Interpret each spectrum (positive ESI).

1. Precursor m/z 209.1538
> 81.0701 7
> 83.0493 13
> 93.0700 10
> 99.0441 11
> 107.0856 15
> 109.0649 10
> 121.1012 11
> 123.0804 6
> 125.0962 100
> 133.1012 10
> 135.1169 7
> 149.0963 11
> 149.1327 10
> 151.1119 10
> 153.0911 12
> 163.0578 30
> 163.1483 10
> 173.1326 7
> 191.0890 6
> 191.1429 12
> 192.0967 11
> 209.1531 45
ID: Ion formula C13H21O2+; adduct and structure open. Retention time: 436 s.
Annotated peaks: 81.0701 = C6H9+ | 83.0493 = C5H7O+ | 93.0700 = C7H9+ | 99.0441 = C5H7O2+ | 107.0856 = C8H11+ | 109.0649 = C7H9O+ | 121.1012 = C9H13+ loss of C4H8O2 | 123.0804 = C8H11O+ loss of C5H10O | 125.0962 = C8H13O+ loss of C5H8O | 133.1012 = C10H13+ loss of C3H8O2 | 135.1169 = C10H15+ loss of C3H6O2 | 149.0963 = C10H13O+ loss of C3H8O | 149.1327 = C11H17+ loss of C2H4O2 | 151.1119 = C10H15O+ loss of C3H6O | 153.0911 = C9H13O2+ loss of C4H8 | 163.1483 = C12H19+ loss of CH2O2 | 173.1326 = C13H17+ loss of 2 H2O | 191.1429 = C13H19O+ loss of H2O | 209.1531 = precursor

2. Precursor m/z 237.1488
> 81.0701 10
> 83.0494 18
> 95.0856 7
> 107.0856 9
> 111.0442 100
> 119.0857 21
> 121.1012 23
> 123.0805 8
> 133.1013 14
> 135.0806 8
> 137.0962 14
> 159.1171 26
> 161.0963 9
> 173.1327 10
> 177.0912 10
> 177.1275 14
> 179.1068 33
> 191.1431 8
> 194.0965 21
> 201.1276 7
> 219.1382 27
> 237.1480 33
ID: Ion C14H21O3+, likely [M+H]+ of C14H20O3; structure open. Retention time: 425 s.
Annotated peaks: 81.0701 = C6H9+ | 83.0494 = C5H7O+ | 95.0856 = C7H11+ | 107.0856 = C8H11+ | 111.0442 = C6H7O2+ | 119.0857 = C9H11+ | 121.1012 = C9H13+ | 123.0805 = C8H11O+ | 133.1013 = C10H13+ | 135.0806 = C9H11O+ | 137.0962 = C9H13O+ | 159.1171 = C12H15+ loss of C2H6O3 | 161.0963 = C11H13O+ loss of C3H8O2 | 173.1327 = C13H17+ loss of CH2O2 + H2O | 177.0912 = C11H13O2+ loss of C3H8O | 177.1275 = C12H17O+ loss of C2H4O2 | 179.1068 = C11H15O2+ loss of C3H6O | 191.1431 = C13H19O+ loss of CH2O2 | 201.1276 = C14H17O+ loss of 2 H2O | 219.1382 = C14H19O2+ loss of H2O | 237.1480 = precursor

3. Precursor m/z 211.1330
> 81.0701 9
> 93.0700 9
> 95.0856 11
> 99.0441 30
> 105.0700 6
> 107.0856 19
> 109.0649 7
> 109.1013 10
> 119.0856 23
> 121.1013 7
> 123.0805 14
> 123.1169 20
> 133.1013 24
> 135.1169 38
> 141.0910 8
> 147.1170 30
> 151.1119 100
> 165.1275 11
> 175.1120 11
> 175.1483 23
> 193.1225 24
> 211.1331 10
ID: Ion C12H19O3+, likely [M+H]+ of C12H18O3; structure open. Retention time: 428 s.
Annotated peaks: 81.0701 = C6H9+ | 93.0700 = C7H9+ | 95.0856 = C7H11+ | 99.0441 = C5H7O2+ | 105.0700 = C8H9+ | 107.0856 = C8H11+ | 109.0649 = C7H9O+ | 109.1013 = C8H13+ | 119.0856 = C9H11+ loss of C3H8O3 | 121.1013 = C9H13+ loss of C3H6O3 | 123.0805 = C8H11O+ loss of C4H8O2 | 123.1169 = C9H15+ loss of C3H4O3 | 133.1013 = C10H13+ loss of C2H6O3 | 135.1169 = C10H15+ loss of C2H4O3 | 141.0910 = C8H13O2+ loss of C4H6O | 147.1170 = C11H15+ loss of CH2O2 + H2O | 151.1119 = C10H15O+ loss of C2H4O2 | 165.1275 = C11H17O+ loss of CH2O2 | 175.1120 = C12H15O+ loss of 2 H2O | 193.1225 = C12H17O2+ loss of H2O | 211.1331 = precursor

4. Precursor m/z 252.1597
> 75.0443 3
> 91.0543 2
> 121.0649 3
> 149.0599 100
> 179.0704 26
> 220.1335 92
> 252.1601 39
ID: Ion C14H22NO3+, likely [M+H]+ of C14H21NO3; structure open. Class: Benzene and substituted derivatives. Retention time: 439 s.
Annotated peaks: 149.0599 = C9H9O2+ | 179.0704 = C10H11O3+ loss of C4H11N | 220.1335 = C13H18NO2+ loss of CH4O | 252.1601 = precursor
Candidates for C14H21NO3 [M+H]+, with the chance of each: CCN(CC)C(=O)c1cccc(C(OC)OC)c1 (in silico) 0.14 | N,N-diethyl-4-methoxy-3-(methoxymethyl)benzamide, CCN(CC)C(=O)c1ccc(OC)c(COC)c1 0.04 | something else 0.82

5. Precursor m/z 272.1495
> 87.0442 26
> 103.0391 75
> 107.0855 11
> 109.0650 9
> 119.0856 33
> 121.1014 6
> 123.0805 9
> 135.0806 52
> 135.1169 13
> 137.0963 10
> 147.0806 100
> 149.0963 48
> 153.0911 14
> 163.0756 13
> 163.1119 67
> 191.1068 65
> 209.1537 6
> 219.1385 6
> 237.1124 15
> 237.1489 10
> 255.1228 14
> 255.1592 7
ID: Ion C13H22NO5+, likely [M+NH4]+ of C13H18O5; structure open. Retention time: 437 s.
Annotated peaks: 87.0442 = C4H7O2+ | 103.0391 = C4H7O3+ | 107.0855 = C8H11+ | 109.0650 = C7H9O+ | 119.0856 = C9H11+ | 121.1014 = C9H13+ | 123.0805 = C8H11O+ | 135.0806 = C9H11O+ | 135.1169 = C10H15+ | 137.0963 = C9H13O+ | 147.0806 = C10H11O+ | 149.0963 = C10H13O+ | 153.0911 = C9H13O2+ | 163.0756 = C10H11O2+ | 163.1119 = C11H15O+ | 191.1068 = C12H15O2+ loss of CH7NO3 | 237.1124 = C13H17O4+ loss of H2O + NH3 | 255.1228 = C13H19O5+ loss of NH3

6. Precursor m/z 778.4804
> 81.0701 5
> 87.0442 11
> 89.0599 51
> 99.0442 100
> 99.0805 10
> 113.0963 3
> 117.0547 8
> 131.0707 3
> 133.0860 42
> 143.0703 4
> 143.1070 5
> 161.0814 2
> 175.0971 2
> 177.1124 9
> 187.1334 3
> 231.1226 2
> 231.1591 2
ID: Ion C35H72NO17+, likely [M+NH4]+ of C35H68O17; structure open. Retention time: 429 s.
Annotated peaks: 81.0701 = C6H9+ | 87.0442 = C4H7O2+ | 89.0599 = C4H9O2+ | 99.0442 = C5H7O2+ | 99.0805 = C6H11O+ | 117.0547 = C5H9O3+ | 133.0860 = C6H13O3+ | 143.1070 = C8H15O2+ | 177.1124 = C8H17O4+
Candidates for C35H68O17 [M+NH4]+, with the chance of each: C#CCOCCOCCOCCOCCOCCOCCOCCOCCOCCOCCOCCOCCOCCOCCOCCOCCO 0.16 | something else 0.84

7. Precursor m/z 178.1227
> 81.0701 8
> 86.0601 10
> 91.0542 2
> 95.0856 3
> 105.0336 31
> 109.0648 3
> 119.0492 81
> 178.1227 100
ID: Ion C11H16NO+, likely [M+H]+ of C11H15NO; structure open. Class: Benzene and substituted derivatives. Retention time: 418 s.
Annotated peaks: 81.0701 = C6H9+ loss of C5H7NO | 86.0601 = C4H8NO+ loss of C7H8 | 105.0336 = C7H5O+ loss of C4H11N | 119.0492 = C8H7O+ loss of C3H9N | 178.1227 = precursor

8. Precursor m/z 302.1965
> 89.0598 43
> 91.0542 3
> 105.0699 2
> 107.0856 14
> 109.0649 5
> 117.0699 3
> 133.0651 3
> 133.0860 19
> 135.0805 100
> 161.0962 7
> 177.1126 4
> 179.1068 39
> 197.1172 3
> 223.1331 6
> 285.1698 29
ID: Ion C15H28NO5+, likely [M+NH4]+ of C15H24O5; structure open. Retention time: 430 s.
Annotated peaks: 89.0598 = C4H9O2+ | 107.0856 = C8H11+ | 109.0649 = C7H9O+ | 133.0860 = C6H13O3+ | 135.0805 = C9H11O+ | 161.0962 = C11H13O+ | 223.1331 = C13H19O3+ loss of C2H9NO2 | 285.1698 = C15H25O5+ loss of NH3
Candidates for C15H24O5 [M+NH4]+, with the chance of each: 2-[2-[2-[2-(3-methylphenoxy)ethoxy]ethoxy]ethoxy]ethanol, Cc1cccc(OCCOCCOCCOCCO)c1 0.13 | 2-[2-[2-[2-(4-methylphenoxy)ethoxy]ethoxy]ethoxy]ethanol, Cc1ccc(OCCOCCOCCOCCO)cc1 0.11 | CC1=CC2OCCOCCOCCOCCOC2C=C1 0.10 | something else 0.66

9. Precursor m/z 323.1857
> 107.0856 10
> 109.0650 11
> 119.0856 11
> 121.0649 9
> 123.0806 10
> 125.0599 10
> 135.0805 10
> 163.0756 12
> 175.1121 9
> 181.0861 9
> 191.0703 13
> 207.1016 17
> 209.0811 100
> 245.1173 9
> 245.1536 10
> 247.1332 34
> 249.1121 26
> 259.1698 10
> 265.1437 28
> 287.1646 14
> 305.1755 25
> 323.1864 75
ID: Ion formula C18H27O5+; adduct and structure open. Retention time: 428 s.
Annotated peaks: 107.0856 = C8H11+ | 109.0650 = C7H9O+ | 119.0856 = C9H11+ | 121.0649 = C8H9O+ | 123.0806 = C8H11O+ | 125.0599 = C7H9O2+ | 135.0805 = C9H11O+ | 163.0756 = C10H11O2+ | 175.1121 = C12H15O+ | 181.0861 = C10H13O3+ | 191.0703 = C11H11O3+ | 207.1016 = C12H15O3+ | 209.0811 = C11H13O4+ | 245.1173 = C15H17O3+ loss of C3H10O2 | 245.1536 = C16H21O2+ loss of C2H6O3 | 247.1332 = C15H19O3+ loss of C3H8O2 | 249.1121 = C14H17O4+ loss of C4H10O | 259.1698 = C17H23O2+ loss of CH2O2 + H2O | 265.1437 = C15H21O4+ loss of C3H6O | 287.1646 = C18H23O3+ loss of 2 H2O | 305.1755 = C18H25O4+ loss of H2O | 323.1864 = precursor

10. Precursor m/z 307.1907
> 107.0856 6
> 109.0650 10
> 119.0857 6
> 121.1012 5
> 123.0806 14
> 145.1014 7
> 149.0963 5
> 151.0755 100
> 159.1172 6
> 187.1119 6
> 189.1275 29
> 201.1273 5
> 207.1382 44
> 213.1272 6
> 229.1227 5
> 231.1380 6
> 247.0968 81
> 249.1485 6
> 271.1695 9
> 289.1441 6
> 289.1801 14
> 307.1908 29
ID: Ion formula C18H27O4+; adduct and structure open. Retention time: 435 s.
Annotated peaks: 107.0856 = C8H11+ | 109.0650 = C7H9O+ | 119.0857 = C9H11+ | 121.1012 = C9H13+ | 123.0806 = C8H11O+ | 145.1014 = C11H13+ | 149.0963 = C10H13O+ | 151.0755 = C9H11O2+ | 159.1172 = C12H15+ | 187.1119 = C13H15O+ | 189.1275 = C13H17O+ | 201.1273 = C14H17O+ | 207.1382 = C13H19O2+ | 213.1272 = C15H17O+ loss of C3H10O3 | 229.1227 = C15H17O2+ loss of C3H10O2 | 231.1380 = C15H19O2+ loss of C3H8O2 | 249.1485 = C15H21O3+ loss of C3H6O | 271.1695 = C18H23O2+ loss of 2 H2O | 289.1801 = C18H25O3+ loss of H2O | 307.1908 = precursor

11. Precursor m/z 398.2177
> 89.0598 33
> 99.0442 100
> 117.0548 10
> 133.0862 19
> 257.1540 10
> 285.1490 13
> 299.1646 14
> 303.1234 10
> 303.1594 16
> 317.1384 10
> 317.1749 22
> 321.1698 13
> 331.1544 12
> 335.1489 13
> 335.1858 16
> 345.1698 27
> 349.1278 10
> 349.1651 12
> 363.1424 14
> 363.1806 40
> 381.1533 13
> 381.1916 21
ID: Ion C20H32NO7+, likely [M+NH4]+ of C20H28O7; structure open. Retention time: 437 s.
Annotated peaks: 89.0598 = C4H9O2+ | 99.0442 = C5H7O2+ | 117.0548 = C5H9O3+ | 133.0862 = C6H13O3+ | 257.1540 = C17H21O2+ | 285.1490 = C18H21O3+ | 299.1646 = C19H23O3+ loss of CH9NO4 | 303.1234 = C17H19O5+ loss of C3H13NO2 | 303.1594 = C18H23O4+ loss of C2H9NO3 | 317.1384 = C18H21O5+ loss of C2H11NO2 | 317.1749 = C19H25O4+ loss of CH7NO3 | 321.1698 = C18H25O5+ loss of C2H7NO2 | 331.1544 = C19H23O5+ loss of CH9NO2 | 335.1489 = C18H23O6+ loss of C2H9NO | 335.1858 = C19H27O5+ loss of CH5NO2 | 345.1698 = C20H25O5+ loss of 2 H2O + NH3 | 349.1651 = C19H25O6+ loss of CH7NO | 363.1806 = C20H27O6+ loss of H2O + NH3 | 381.1916 = C20H29O7+ loss of NH3

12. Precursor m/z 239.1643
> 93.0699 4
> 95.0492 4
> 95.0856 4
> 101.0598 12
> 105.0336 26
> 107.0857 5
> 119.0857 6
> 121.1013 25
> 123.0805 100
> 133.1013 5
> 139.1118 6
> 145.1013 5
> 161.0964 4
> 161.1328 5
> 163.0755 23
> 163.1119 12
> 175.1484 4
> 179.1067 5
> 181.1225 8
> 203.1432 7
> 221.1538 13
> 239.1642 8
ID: Ion formula C14H23O3+; adduct and structure open. Retention time: 440 s.
Annotated peaks: 93.0699 = C7H9+ | 95.0492 = C6H7O+ | 101.0598 = C5H9O2+ | 105.0336 = C7H5O+ | 107.0857 = C8H11+ | 119.0857 = C9H11+ | 121.1013 = C9H13+ | 123.0805 = C8H11O+ | 133.1013 = C10H13+ | 139.1118 = C9H15O+ | 145.1013 = C11H13+ loss of C3H10O3 | 161.0964 = C11H13O+ loss of C3H10O2 | 161.1328 = C12H17+ loss of C2H6O3 | 163.1119 = C11H15O+ loss of C3H8O2 | 175.1484 = C13H19+ loss of CH2O2 + H2O | 179.1067 = C11H15O2+ loss of C3H8O | 181.1225 = C11H17O2+ loss of C3H6O | 203.1432 = C14H19O+ loss of 2 H2O | 221.1538 = C14H21O2+ loss of H2O | 239.1642 = precursor

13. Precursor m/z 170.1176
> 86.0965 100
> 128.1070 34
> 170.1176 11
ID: Ion formula C9H16NO2+; adduct and structure open. May be an in-source fragment. Retention time: 422 s.
Annotated peaks: 86.0965 = C5H12N+ loss of C4H4O2 | 128.1070 = C7H14NO+ loss of C2H2O | 170.1176 = precursor

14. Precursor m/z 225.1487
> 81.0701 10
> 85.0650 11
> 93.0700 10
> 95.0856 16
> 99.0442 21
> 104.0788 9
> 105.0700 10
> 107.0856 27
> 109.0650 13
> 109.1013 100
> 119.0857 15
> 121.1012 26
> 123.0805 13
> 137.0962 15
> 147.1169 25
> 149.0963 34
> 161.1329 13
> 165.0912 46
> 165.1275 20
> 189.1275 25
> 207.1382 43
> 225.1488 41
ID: Ion C13H21O3+, likely [M+H]+ of C13H20O3; structure open. Retention time: 431 s.
Annotated peaks: 81.0701 = C6H9+ | 85.0650 = C5H9O+ | 93.0700 = C7H9+ | 95.0856 = C7H11+ | 99.0442 = C5H7O2+ | 105.0700 = C8H9+ | 107.0856 = C8H11+ | 109.0650 = C7H9O+ | 109.1013 = C8H13+ | 119.0857 = C9H11+ | 121.1012 = C9H13+ | 123.0805 = C8H11O+ | 137.0962 = C9H13O+ loss of C4H8O2 | 147.1169 = C11H15+ loss of C2H6O3 | 149.0963 = C10H13O+ loss of C3H8O2 | 161.1329 = C12H17+ loss of CH2O2 + H2O | 165.0912 = C10H13O2+ loss of C3H8O | 165.1275 = C11H17O+ loss of C2H4O2 | 189.1275 = C13H17O+ loss of 2 H2O | 207.1382 = C13H19O2+ loss of H2O | 225.1488 = precursor

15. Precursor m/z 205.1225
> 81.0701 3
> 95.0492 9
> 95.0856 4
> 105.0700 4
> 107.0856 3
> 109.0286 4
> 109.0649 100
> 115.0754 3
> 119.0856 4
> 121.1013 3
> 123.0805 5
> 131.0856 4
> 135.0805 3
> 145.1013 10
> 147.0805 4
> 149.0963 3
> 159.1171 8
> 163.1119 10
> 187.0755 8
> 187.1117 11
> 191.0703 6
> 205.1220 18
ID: Ion formula C13H17O2+; adduct and structure open. May be an in-source fragment. Retention time: 431 s.
Annotated peaks: 95.0492 = C6H7O+ | 105.0700 = C8H9+ | 109.0286 = C6H5O2+ loss of C7H12 | 109.0649 = C7H9O+ loss of C6H8O | 119.0856 = C9H11+ loss of C4H6O2 | 123.0805 = C8H11O+ loss of C5H6O | 131.0856 = C10H11+ loss of C3H6O2 | 145.1013 = C11H13+ loss of C2H4O2 | 147.0805 = C10H11O+ loss of C3H6O | 159.1171 = C12H15+ loss of CH2O2 | 163.1119 = C11H15O+ loss of C2H2O | 187.1117 = C13H15O+ loss of H2O | 205.1220 = precursor

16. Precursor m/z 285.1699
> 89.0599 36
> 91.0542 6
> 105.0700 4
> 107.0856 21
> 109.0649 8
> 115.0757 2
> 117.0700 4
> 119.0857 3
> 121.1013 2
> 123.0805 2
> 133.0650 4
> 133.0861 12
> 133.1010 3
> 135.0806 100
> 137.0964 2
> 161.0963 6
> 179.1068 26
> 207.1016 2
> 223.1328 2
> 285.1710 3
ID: Ion formula C15H25O5+; adduct and structure open. Retention time: 430 s.
Annotated peaks: 89.0599 = C4H9O2+ | 91.0542 = C7H7+ | 105.0700 = C8H9+ | 107.0856 = C8H11+ | 109.0649 = C7H9O+ | 133.0861 = C6H13O3+ | 135.0806 = C9H11O+ | 179.1068 = C11H15O2+ | 285.1710 = precursor

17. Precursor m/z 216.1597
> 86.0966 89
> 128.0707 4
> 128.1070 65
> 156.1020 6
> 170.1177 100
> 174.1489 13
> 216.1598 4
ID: C11H21NO3, seen as [M+H]+; assigned to Ethyl 3-(N-butylacetamido)propionate, CCCCN(CCC(=O)OCC)C(C)=O. Class: Carboxylic acids and derivatives. Retention time: 426 s.
Annotated peaks: 86.0966 = C5H12N+ | 128.0707 = C6H10NO2+ loss of C5H12O | 128.1070 = C7H14NO+ (piece *CN(CCCC)C(C)=O) | 156.1020 = C8H14NO2+ loss of C3H8O | 170.1177 = C9H16NO2+ loss of C2H6O | 174.1489 = C9H20NO2+ loss of C2H2O | 216.1598 = precursor
Candidates for C11H21NO3 [M+H]+, with the chance of each: Ethyl 3-(N-butylacetamido)propionate, CCCCN(CCC(=O)OCC)C(C)=O 0.96 | something else 0.04

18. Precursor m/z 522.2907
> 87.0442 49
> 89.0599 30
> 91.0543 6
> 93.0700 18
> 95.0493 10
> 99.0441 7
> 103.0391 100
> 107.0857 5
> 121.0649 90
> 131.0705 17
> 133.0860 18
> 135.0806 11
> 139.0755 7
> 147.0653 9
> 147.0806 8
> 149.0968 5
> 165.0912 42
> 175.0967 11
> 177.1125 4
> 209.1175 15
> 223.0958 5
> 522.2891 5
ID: Ion C24H44NO11+, likely [M+NH4]+ of C24H40O11; structure open. Class: Phenol ethers. Retention time: 434 s.
Annotated peaks: 87.0442 = C4H7O2+ | 89.0599 = C4H9O2+ | 91.0543 = C7H7+ | 93.0700 = C7H9+ | 95.0493 = C6H7O+ | 99.0441 = C5H7O2+ | 103.0391 = C4H7O3+ | 107.0857 = C8H11+ | 121.0649 = C8H9O+ | 131.0705 = C6H11O3+ | 133.0860 = C6H13O3+ | 135.0806 = C9H11O+ | 139.0755 = C8H11O2+ | 147.0653 = C6H11O4+ | 147.0806 = C10H11O+ | 149.0968 = C10H13O+ | 165.0912 = C10H13O2+ | 175.0967 = C8H15O4+ | 177.1125 = C8H17O4+ | 209.1175 = C12H17O3+ | 223.0958 = C12H15O4+ | 522.2891 = precursor
Candidates for C24H40O11 [M+NH4]+, with the chance of each: O=C(O)COCCOCCOCCOCCOCCOCCOCCOCCOc1ccccc1 0.27 | something else 0.73

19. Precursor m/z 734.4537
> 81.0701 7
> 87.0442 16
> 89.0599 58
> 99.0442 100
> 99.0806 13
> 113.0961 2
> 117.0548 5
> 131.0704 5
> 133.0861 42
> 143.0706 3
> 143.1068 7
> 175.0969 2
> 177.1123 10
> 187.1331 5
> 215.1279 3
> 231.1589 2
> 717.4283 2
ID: Ion C33H68NO16+, likely [M+NH4]+ of C33H64O16; structure open. Retention time: 423 s.
Annotated peaks: 81.0701 = C6H9+ | 87.0442 = C4H7O2+ | 89.0599 = C4H9O2+ | 99.0442 = C5H7O2+ | 99.0806 = C6H11O+ | 117.0548 = C5H9O3+ | 131.0704 = C6H11O3+ | 133.0861 = C6H13O3+ | 143.1068 = C8H15O2+ | 177.1123 = C8H17O4+ | 187.1331 = C10H19O3+

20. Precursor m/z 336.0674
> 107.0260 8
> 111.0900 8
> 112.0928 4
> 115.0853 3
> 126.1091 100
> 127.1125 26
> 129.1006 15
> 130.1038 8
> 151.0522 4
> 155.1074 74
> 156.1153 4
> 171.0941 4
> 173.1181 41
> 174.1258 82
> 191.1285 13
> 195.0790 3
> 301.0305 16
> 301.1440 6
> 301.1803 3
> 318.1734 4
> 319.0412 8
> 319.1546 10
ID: No annotation. Retention time: 420 s.

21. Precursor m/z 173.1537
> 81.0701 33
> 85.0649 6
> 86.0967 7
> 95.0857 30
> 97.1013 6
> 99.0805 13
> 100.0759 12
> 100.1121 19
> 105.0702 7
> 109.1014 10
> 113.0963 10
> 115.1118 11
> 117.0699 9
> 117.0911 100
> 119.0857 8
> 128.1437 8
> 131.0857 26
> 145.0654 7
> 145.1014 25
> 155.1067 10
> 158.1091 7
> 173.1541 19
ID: Ion C10H21O2+, likely [M+H]+ of C10H20O2; structure open. Retention time: 422 s.
Annotated peaks: 81.0701 = C6H9+ loss of C4H12O2 | 85.0649 = C5H9O+ loss of C5H12O | 95.0857 = C7H11+ loss of C3H10O2 | 97.1013 = C7H13+ loss of C3H8O2 | 99.0805 = C6H11O+ loss of C4H10O | 109.1014 = C8H13+ loss of C2H8O2 | 113.0963 = C7H13O+ loss of C3H8O | 115.1118 = C7H15O+ loss of C3H6O | 117.0911 = C6H13O2+ loss of C4H8 | 173.1541 = precursor

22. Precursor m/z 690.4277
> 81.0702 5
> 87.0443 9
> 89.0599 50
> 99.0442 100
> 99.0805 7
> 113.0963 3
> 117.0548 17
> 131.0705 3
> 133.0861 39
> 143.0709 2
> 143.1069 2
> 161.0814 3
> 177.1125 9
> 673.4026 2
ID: Ion C31H64NO15+, likely [M+NH4]+ of C31H60O15; structure open. Class: Organooxygen compounds. Retention time: 426 s.
Annotated peaks: 81.0702 = C6H9+ | 87.0443 = C4H7O2+ | 89.0599 = C4H9O2+ | 99.0442 = C5H7O2+ | 99.0805 = C6H11O+ | 117.0548 = C5H9O3+ | 133.0861 = C6H13O3+ | 177.1125 = C8H17O4+
Candidates for C31H60O15 [M+NH4]+, with the chance of each: C#CCOCCOCCOCCOCCOCCOCCOCCOCCOCCOCCOCCOCCOCCOCCO 0.19 | C=CC(=O)OCCOCCOCCOCCOCCOCCOCCOCCOCCOCCOCCOCCOCCOCC 0.06 | something else 0.75

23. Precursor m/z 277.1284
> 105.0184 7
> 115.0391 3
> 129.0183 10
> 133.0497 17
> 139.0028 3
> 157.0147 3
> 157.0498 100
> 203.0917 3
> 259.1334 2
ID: [M+H]+, C12H20O7, O=C(CC(O)(CC(=O)OCC)C(=O)OCC)OCC, Triethyl citrate [level 2] No standard was run, so an isomer is possible. Class: Carboxylic acids and derivatives. Retention time: 424 s.
Annotated peaks: 105.0184 = C3H5O4+ | 115.0391 = C5H7O3+ | 129.0183 = C5H5O4+ | 133.0497 = C5H9O4+ | 157.0498 = C7H9O4+ | 203.0917 = C9H15O5+ loss of C3H6O2

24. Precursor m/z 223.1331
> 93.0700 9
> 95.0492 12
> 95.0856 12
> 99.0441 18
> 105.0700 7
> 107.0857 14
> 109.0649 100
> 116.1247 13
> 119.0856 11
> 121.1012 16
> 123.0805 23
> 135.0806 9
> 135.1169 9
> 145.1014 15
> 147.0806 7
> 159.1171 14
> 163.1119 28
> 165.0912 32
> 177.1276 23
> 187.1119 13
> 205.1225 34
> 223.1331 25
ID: Ion formula C13H19O3+; adduct and structure open. Retention time: 432 s.
Annotated peaks: 93.0700 = C7H9+ | 95.0492 = C6H7O+ | 95.0856 = C7H11+ | 99.0441 = C5H7O2+ | 105.0700 = C8H9+ | 107.0857 = C8H11+ | 109.0649 = C7H9O+ | 119.0856 = C9H11+ | 121.1012 = C9H13+ | 123.0805 = C8H11O+ | 135.0806 = C9H11O+ loss of C4H8O2 | 135.1169 = C10H15+ loss of C3H4O3 | 145.1014 = C11H13+ loss of C2H6O3 | 147.0806 = C10H11O+ loss of C3H8O2 | 159.1171 = C12H15+ loss of CH2O2 + H2O | 163.1119 = C11H15O+ loss of C2H4O2 | 165.0912 = C10H13O2+ loss of C3H6O | 177.1276 = C12H17O+ loss of CH2O2 | 187.1119 = C13H15O+ loss of 2 H2O | 205.1225 = C13H17O2+ loss of H2O | 223.1331 = precursor

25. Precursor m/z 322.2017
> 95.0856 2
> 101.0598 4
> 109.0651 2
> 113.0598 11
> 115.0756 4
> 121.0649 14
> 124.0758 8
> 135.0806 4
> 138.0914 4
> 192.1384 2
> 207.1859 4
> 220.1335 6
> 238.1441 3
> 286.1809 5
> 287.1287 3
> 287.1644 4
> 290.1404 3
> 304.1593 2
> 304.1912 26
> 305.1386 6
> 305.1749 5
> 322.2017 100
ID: Ion formula C18H28NO4+; adduct and structure open. Retention time: 428 s.
Annotated peaks: 95.0856 = C7H11+ | 101.0598 = C5H9O2+ | 109.0651 = C7H9O+ | 113.0598 = C6H9O2+ | 115.0756 = C6H11O2+ | 121.0649 = C8H9O+ | 124.0758 = C7H10NO+ | 135.0806 = C9H11O+ | 138.0914 = C8H12NO+ | 192.1384 = C12H18NO+ | 220.1335 = C13H18NO2+ | 238.1441 = C13H20NO3+ loss of C5H8O | 286.1809 = C18H24NO2+ loss of 2 H2O | 287.1644 = C18H23O3+ loss of H2O + NH3 | 304.1912 = C18H26NO3+ loss of H2O | 305.1749 = C18H25O4+ loss of NH3 | 322.2017 = precursor

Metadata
Source given for the study: environmental samples
MS platform: Q Exactive
Study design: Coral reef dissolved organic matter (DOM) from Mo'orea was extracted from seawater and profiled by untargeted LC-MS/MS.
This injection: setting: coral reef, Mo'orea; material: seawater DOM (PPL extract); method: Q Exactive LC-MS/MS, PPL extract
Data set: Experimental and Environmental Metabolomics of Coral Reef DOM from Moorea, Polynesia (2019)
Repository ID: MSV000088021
